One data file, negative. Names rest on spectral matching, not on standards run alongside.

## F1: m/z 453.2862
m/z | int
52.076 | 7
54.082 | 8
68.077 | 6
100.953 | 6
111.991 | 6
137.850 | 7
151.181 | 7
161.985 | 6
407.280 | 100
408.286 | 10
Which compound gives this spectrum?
Composition C25H41O7-; not identified further. Class: Steroids and steroid derivatives.
Peak formulas, by exact mass: m/z 407.280 C24H39O5- (loss of CH2O2)

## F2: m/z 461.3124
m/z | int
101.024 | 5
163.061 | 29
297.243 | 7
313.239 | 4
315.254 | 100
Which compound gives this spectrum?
Composition C24H45O8-; not identified further.
Peak formulas, by exact mass: m/z 101.024 C4H5O3-; m/z 163.061 C6H11O5-; m/z 297.243 C18H33O3-; m/z 315.254 C18H35O4-

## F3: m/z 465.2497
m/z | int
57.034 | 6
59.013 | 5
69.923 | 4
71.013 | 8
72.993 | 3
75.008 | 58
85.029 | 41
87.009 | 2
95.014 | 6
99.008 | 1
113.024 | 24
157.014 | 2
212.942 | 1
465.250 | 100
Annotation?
[M-H]- of Androsterone glucuronide (C25H38O8); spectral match. CC12CCC3C(CCC4CC(OC5OC(C(=O)O)C(O)C(O)C5O)CCC43C)C1CCC2=O Isomers are not excluded. Belongs to Lipids and lipid-like molecules > Steroids and steroid derivatives.
Peak formulas, by exact mass: m/z 57.034 C3H5O-; m/z 59.013 C2H3O2-; m/z 71.013 C3H3O2-; m/z 72.993 C2HO3-; m/z 75.008 C2H3O3-; m/z 85.029 C4H5O2-; m/z 87.009 C3H3O3-; m/z 95.014 C5H3O2-; m/z 99.008 C4H3O3-; m/z 113.024 C5H5O3-; m/z 157.014 C6H5O5-; m/z 465.250 C25H37O8- precursor
